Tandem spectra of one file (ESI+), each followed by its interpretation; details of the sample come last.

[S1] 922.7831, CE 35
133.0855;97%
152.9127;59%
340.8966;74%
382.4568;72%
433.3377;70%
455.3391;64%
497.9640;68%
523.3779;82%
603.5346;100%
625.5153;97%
Composition C59H104NO6+; not identified further. (p = 1.00). RT = 704 s.
Annotated peaks: 625.5153 = C41H69O4+; 603.5346 = C39H71O4+; 523.3779 = C34H51O4+; 455.3391 = C29H45NO3+•

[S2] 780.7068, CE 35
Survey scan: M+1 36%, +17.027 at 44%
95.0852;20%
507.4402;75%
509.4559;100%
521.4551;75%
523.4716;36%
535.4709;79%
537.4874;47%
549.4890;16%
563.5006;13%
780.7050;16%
Level 3: TG 45:1 | C48H90O6 | [M+NH4]+. Only the total of carbons and double bonds is known. RT = 705 s.
Annotated peaks: 780.7050 = C48H94NO6+ precursor; 563.5006 = C36H67O4+; 537.4874 = C34H65O4+; 535.4709 = C34H63O4+; 523.4716 = C33H63O4+; 521.4551 = C33H61O4+; 509.4559 = C32H61O4+; 507.4402 = C32H59O4+; 95.0852 = C7H11+

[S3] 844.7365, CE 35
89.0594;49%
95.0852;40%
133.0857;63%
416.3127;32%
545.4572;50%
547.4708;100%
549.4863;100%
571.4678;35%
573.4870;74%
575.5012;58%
C53H98NO6+; most likely C53H94O6 as [M+NH4]+. No structure assigned. (p = 1.00). RT = 706 s.
Annotated peaks: 575.5012 = C37H67O4+; 573.4870 = C37H65O4+; 549.4863 = C35H65O4+; 547.4708 = C35H63O4+; 95.0852 = C7H11+

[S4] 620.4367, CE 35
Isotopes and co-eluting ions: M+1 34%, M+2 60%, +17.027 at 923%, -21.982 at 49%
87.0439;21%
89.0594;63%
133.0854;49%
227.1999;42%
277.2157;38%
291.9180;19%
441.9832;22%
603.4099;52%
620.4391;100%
C32H62NO10+; most likely C32H58O10 as [M+NH4]+. No structure assigned. (p = 0.93). RT = 706 s.
Annotated peaks: 620.4391 = C32H62NO10+ precursor; 603.4099 = C32H59O10+ (loss of NH3); 277.2157 = C18H29O2+; 227.1999 = C14H27O2+; 89.0594 = C4H9O2+; 87.0439 = C4H7O2+
Chance of each structure for C32H58O10 [M+NH4]+: 0.29 Igepal CA, CC(C)(C)CC(C)(C)c1ccc(OCCOCCOCCOCCOCCOCCOCCOCCOCCO)cc1; 0.17 CCCCCCCCc1ccc(OCCOCCOCCOCCOCCOCCOCCOCCOCCO)cc1; 0.03 CCCCCCCCc1ccccc1OCCOCCOCCOCCOCCOCCOCCOCCOCCO; 0.51 other

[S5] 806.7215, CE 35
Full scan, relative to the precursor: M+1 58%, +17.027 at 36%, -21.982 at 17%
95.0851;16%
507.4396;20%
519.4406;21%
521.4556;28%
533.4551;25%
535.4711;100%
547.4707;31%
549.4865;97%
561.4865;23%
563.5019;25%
Lipid: TG 47:2 (C50H92O6, [M+NH4]+). Sum composition; the individual chains are not resolved. RT = 707 s.
Annotated peaks: 563.5019 = C36H67O4+; 561.4865 = C36H65O4+; 549.4865 = C35H65O4+; 547.4707 = C35H63O4+; 535.4711 = C34H63O4+; 533.4551 = C34H61O4+; 521.4556 = C33H61O4+; 519.4406 = C33H59O4+; 507.4396 = C32H59O4+; 95.0851 = C7H11+

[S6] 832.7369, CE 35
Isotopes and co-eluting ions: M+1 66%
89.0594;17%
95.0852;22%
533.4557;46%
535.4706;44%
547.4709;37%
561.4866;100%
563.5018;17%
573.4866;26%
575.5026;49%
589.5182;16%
triacylglycerol; TG 49:3; C52H94O6; [M+NH4]+. RT = 707 s.
Annotated peaks: 589.5182 = C38H69O4+; 575.5026 = C37H67O4+; 573.4866 = C37H65O4+; 563.5018 = C36H67O4+; 561.4866 = C36H65O4+; 547.4709 = C35H63O4+; 535.4706 = C34H63O4+; 533.4557 = C34H61O4+; 95.0852 = C7H11+

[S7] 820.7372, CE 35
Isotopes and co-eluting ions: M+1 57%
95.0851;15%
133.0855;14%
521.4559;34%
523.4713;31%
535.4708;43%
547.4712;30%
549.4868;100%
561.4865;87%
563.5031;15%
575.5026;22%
Level 3: TG 48:2 | C51H94O6 | [M+NH4]+. RT = 709 s.
Annotated peaks: 575.5026 = C37H67O4+; 563.5031 = C36H67O4+; 561.4865 = C36H65O4+; 549.4868 = C35H65O4+; 547.4712 = C35H63O4+; 535.4708 = C34H63O4+; 523.4713 = C33H63O4+; 521.4559 = C33H61O4+; 95.0851 = C7H11+

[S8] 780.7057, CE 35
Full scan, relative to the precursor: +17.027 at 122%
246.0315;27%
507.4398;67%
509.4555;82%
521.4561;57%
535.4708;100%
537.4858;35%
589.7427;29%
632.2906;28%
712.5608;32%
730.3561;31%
[M+NH4]+ of TG 45:1, C48H90O6 (rule-based lipid annotation). RT = 709 s.
Annotated peaks: 537.4858 = C34H65O4+; 535.4708 = C34H63O4+; 521.4561 = C33H61O4+; 509.4555 = C32H61O4+; 507.4398 = C32H59O4+

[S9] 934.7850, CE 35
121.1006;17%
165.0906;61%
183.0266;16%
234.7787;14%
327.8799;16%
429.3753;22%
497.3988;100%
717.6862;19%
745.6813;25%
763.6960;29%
Composition C60H104NO6+; not identified further. (p = 0.91). RT = 710 s.
Annotated peaks: 763.6960 = C52H91O3+ (loss of C8H13NO3); 745.6813 = C52H89O2+ (loss of C8H15NO4); 717.6862 = C51H89O+; 497.3988 = C33H53O3+; 165.0906 = C10H13O2+; 121.1006 = C9H13+

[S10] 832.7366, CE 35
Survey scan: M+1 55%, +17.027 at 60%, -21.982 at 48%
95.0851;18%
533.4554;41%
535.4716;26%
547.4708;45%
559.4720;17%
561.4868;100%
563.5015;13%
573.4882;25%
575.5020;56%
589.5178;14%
triacylglycerol; TG 49:3; C52H94O6; [M+NH4]+. RT = 710 s.
Annotated peaks: 589.5178 = C38H69O4+; 575.5020 = C37H67O4+; 573.4882 = C37H65O4+; 563.5015 = C36H67O4+; 561.4868 = C36H65O4+; 559.4720 = C36H63O4+; 547.4708 = C35H63O4+; 535.4716 = C34H63O4+; 533.4554 = C34H61O4+; 95.0851 = C7H11+

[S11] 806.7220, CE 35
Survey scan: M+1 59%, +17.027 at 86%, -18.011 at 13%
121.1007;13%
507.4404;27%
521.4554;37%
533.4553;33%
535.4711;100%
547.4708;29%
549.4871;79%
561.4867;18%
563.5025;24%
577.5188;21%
Level 3: TG 47:2 | C50H92O6 | [M+NH4]+. RT = 710 s.
Annotated peaks: 577.5188 = C37H69O4+; 563.5025 = C36H67O4+; 561.4867 = C36H65O4+; 549.4871 = C35H65O4+; 547.4708 = C35H63O4+; 535.4711 = C34H63O4+; 533.4553 = C34H61O4+; 521.4554 = C33H61O4+; 507.4404 = C32H59O4+; 121.1007 = C9H13+

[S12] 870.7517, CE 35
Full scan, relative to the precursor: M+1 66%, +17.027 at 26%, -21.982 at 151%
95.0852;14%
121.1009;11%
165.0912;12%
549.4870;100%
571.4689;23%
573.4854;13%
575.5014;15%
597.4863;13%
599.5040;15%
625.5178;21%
C55H100NO6+; most likely C55H96O6 as [M+NH4]+. No structure assigned. (p = 0.97). RT = 711 s.
Annotated peaks: 625.5178 = C41H69O4+; 599.5040 = C39H67O4+; 597.4863 = C39H65O4+; 575.5014 = C37H67O4+; 573.4854 = C37H65O4+; 571.4689 = C37H63O4+; 549.4870 = C35H65O4+; 165.0912 = C10H13O2+; 121.1009 = C9H13+; 95.0852 = C7H11+

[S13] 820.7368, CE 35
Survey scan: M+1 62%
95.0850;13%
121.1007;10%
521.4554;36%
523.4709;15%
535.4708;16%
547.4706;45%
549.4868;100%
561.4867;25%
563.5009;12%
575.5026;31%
triacylglycerol; TG 48:2; C51H94O6; [M+NH4]+. Sum composition; the individual chains are not resolved. RT = 712 s.
Annotated peaks: 575.5026 = C37H67O4+; 563.5009 = C36H67O4+; 561.4867 = C36H65O4+; 549.4868 = C35H65O4+; 547.4706 = C35H63O4+; 535.4708 = C34H63O4+; 523.4709 = C33H63O4+; 521.4554 = C33H61O4+; 121.1007 = C9H13+; 95.0850 = C7H11+

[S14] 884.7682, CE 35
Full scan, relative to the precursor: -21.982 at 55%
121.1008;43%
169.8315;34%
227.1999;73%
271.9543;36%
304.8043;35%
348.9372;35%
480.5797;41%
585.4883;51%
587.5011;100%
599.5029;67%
triacylglycerol; TG 53:5; C56H98O6; [M+NH4]+. RT = 712 s.
Annotated peaks: 599.5029 = C39H67O4+; 587.5011 = C38H67O4+; 585.4883 = C38H65O4+; 227.1999 = C14H27O2+; 121.1008 = C9H13+

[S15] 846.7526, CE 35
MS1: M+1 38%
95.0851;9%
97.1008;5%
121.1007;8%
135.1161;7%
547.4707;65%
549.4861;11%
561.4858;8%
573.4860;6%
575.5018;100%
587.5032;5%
Lipid: TG 50:3 (C53H96O6, [M+NH4]+). RT = 713 s.
Annotated peaks: 587.5032 = C38H67O4+; 575.5018 = C37H67O4+; 573.4860 = C37H65O4+; 561.4858 = C36H65O4+; 549.4861 = C35H65O4+; 547.4707 = C35H63O4+; 135.1161 = C10H15+; 121.1007 = C9H13+; 97.1008 = C7H13+; 95.0851 = C7H11+

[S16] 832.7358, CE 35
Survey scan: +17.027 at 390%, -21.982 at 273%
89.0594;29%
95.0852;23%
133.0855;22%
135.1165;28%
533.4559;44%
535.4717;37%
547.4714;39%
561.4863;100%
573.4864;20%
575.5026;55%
Ion formula probably C52H98NO6+. RT = 714 s.
Annotated peaks: 575.5026 = C37H67O4+; 573.4864 = C37H65O4+; 561.4863 = C36H65O4+; 547.4714 = C35H63O4+; 535.4717 = C34H63O4+; 533.4559 = C34H61O4+; 135.1165 = C10H15+; 95.0852 = C7H11+

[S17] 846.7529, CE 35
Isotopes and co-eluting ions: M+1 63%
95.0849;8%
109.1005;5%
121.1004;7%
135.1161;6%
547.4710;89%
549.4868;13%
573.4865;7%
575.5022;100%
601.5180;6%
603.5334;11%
Level 3: TG 50:3 | C53H96O6 | [M+NH4]+. RT = 716 s.
Annotated peaks: 603.5334 = C39H71O4+; 601.5180 = C39H69O4+; 575.5022 = C37H67O4+; 573.4865 = C37H65O4+; 549.4868 = C35H65O4+; 547.4710 = C35H63O4+; 135.1161 = C10H15+; 121.1004 = C9H13+; 109.1005 = C8H13+; 95.0849 = C7H11+

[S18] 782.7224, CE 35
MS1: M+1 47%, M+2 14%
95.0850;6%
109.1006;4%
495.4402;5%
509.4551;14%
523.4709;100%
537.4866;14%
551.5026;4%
Level 3: TG 45:0 | C48H92O6 | [M+NH4]+. RT = 716 s.
Annotated peaks: 551.5026 = C35H67O4+; 537.4866 = C34H65O4+; 523.4709 = C33H63O4+; 509.4551 = C32H61O4+; 495.4402 = C31H59O4+; 109.1006 = C8H13+; 95.0850 = C7H11+

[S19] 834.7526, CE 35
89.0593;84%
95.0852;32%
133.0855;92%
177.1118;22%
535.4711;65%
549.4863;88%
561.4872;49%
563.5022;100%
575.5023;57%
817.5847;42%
Ion formula probably C52H100NO6+. RT = 718 s.
Annotated peaks: 575.5023 = C37H67O4+; 563.5022 = C36H67O4+; 561.4872 = C36H65O4+; 549.4863 = C35H65O4+; 535.4711 = C34H63O4+; 95.0852 = C7H11+

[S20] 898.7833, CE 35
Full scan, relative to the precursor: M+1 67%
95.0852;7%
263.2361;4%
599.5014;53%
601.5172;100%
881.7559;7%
Level 3: TG 54:5 | C57H100O6 | [M+NH4]+. RT = 720 s.
Annotated peaks: 881.7559 = C57H101O6+ (loss of NH3); 601.5172 = C39H69O4+; 599.5014 = C39H67O4+; 263.2361 = C18H31O+; 95.0852 = C7H11+

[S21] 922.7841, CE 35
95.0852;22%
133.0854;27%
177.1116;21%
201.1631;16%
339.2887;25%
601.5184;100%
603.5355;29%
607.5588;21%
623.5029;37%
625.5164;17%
Composition C59H104NO6+; not identified further. (p = 1.00). RT = 720 s.
Annotated peaks: 625.5164 = C41H69O4+; 623.5029 = C41H67O4+; 603.5355 = C42H69NO+•; 601.5184 = C39H69O4+; 339.2887 = C21H39O3+; 201.1631 = C15H21+; 95.0852 = C7H11+

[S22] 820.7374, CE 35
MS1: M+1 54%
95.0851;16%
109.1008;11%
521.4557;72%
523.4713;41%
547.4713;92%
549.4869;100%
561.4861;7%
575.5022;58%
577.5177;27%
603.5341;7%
Lipid: TG 48:2 (C51H94O6, [M+NH4]+). RT = 720 s.
Annotated peaks: 603.5341 = C39H71O4+; 577.5177 = C37H69O4+; 575.5022 = C37H67O4+; 561.4861 = C36H65O4+; 549.4869 = C35H65O4+; 547.4713 = C35H63O4+; 523.4713 = C33H63O4+; 521.4557 = C33H61O4+; 109.1008 = C8H13+; 95.0851 = C7H11+

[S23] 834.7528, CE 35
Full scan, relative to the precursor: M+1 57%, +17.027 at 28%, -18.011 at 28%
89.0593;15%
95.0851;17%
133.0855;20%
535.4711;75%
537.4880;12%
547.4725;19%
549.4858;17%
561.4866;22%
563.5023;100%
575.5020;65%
triacylglycerol; TG 49:2; C52H96O6; [M+NH4]+. RT = 722 s.
Annotated peaks: 575.5020 = C37H67O4+; 563.5023 = C36H67O4+; 561.4866 = C36H65O4+; 549.4858 = C35H65O4+; 547.4725 = C35H63O4+; 537.4880 = C34H65O4+; 535.4711 = C34H63O4+; 95.0851 = C7H11+

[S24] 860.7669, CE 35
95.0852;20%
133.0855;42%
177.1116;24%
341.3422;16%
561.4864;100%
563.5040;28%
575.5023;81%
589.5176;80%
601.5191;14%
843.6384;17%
C54H102NO6+; most likely C54H98O6 as [M+NH4]+. No structure assigned. (p = 0.94). RT = 724 s.
Annotated peaks: 601.5191 = C39H69O4+; 589.5176 = C38H69O4+; 575.5023 = C37H67O4+; 563.5040 = C36H67O4+; 561.4864 = C36H65O4+; 95.0852 = C7H11+

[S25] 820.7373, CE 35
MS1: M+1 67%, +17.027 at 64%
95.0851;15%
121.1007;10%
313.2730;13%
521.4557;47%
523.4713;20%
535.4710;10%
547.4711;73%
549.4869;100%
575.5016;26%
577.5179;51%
[M+NH4]+ of TG 48:2, C51H94O6 (rule-based lipid annotation). RT = 724 s.
Annotated peaks: 577.5179 = C37H69O4+; 575.5016 = C37H67O4+; 549.4869 = C35H65O4+; 547.4711 = C35H63O4+; 535.4710 = C34H63O4+; 523.4713 = C33H63O4+; 521.4557 = C33H61O4+; 313.2730 = C19H37O3+; 121.1007 = C9H13+; 95.0851 = C7H11+

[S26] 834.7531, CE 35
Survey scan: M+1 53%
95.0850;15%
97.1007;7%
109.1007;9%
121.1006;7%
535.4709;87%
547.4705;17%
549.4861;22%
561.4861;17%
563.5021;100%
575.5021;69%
Level 3: TG 49:2 | C52H96O6 | [M+NH4]+. Only the total of carbons and double bonds is known. RT = 725 s.
Annotated peaks: 575.5021 = C37H67O4+; 563.5021 = C36H67O4+; 561.4861 = C36H65O4+; 549.4861 = C35H65O4+; 547.4705 = C35H63O4+; 535.4709 = C34H63O4+; 121.1006 = C9H13+; 109.1007 = C8H13+; 97.1007 = C7H13+; 95.0850 = C7H11+

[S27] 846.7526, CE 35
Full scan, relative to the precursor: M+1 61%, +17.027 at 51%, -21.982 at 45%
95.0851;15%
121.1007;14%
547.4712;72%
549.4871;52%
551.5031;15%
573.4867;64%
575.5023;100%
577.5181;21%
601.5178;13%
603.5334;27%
Level 3: TG 50:3 | C53H96O6 | [M+NH4]+. RT = 726 s.
Annotated peaks: 603.5334 = C39H71O4+; 601.5178 = C39H69O4+; 577.5181 = C37H69O4+; 575.5023 = C37H67O4+; 573.4867 = C37H65O4+; 551.5031 = C35H67O4+; 549.4871 = C35H65O4+; 547.4712 = C35H63O4+; 121.1007 = C9H13+; 95.0851 = C7H11+

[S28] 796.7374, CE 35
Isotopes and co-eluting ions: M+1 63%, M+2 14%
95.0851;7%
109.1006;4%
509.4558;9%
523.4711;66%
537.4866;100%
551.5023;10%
Lipid: TG 46:0 (C49H94O6, [M+NH4]+). Sum composition; the individual chains are not resolved. RT = 727 s.
Annotated peaks: 551.5023 = C35H67O4+; 537.4866 = C34H65O4+; 523.4711 = C33H63O4+; 509.4558 = C32H61O4+; 109.1006 = C8H13+; 95.0851 = C7H11+

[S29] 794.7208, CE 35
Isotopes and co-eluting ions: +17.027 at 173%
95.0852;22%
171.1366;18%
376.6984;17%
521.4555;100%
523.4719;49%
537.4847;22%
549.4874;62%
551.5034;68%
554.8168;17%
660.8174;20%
Level 3: TG 46:1 | C49H92O6 | [M+NH4]+. RT = 727 s.
Annotated peaks: 551.5034 = C35H67O4+; 549.4874 = C35H65O4+; 537.4847 = C34H65O4+; 523.4719 = C33H63O4+; 521.4555 = C33H61O4+; 171.1366 = C10H19O2+; 95.0852 = C7H11+

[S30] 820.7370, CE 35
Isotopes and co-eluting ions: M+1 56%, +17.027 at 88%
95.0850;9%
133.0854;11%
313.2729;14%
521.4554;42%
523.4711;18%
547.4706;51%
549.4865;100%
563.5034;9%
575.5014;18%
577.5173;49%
Level 3: TG 48:2 | C51H94O6 | [M+NH4]+. Sum composition; the individual chains are not resolved. RT = 727 s.
Annotated peaks: 577.5173 = C37H69O4+; 575.5014 = C37H67O4+; 563.5034 = C36H67O4+; 549.4865 = C35H65O4+; 547.4706 = C35H63O4+; 523.4711 = C33H63O4+; 521.4554 = C33H61O4+; 313.2729 = C19H37O3+; 95.0850 = C7H11+

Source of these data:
Species: Homo sapiens
Mass spectrometer: Obitrap ID-X Tribrid
Material: tibial bone
Clinical group: deceased body donor
Method: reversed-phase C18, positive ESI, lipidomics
Decomposition stage: Skeletonised
Time: 219 days post-mortem
Project: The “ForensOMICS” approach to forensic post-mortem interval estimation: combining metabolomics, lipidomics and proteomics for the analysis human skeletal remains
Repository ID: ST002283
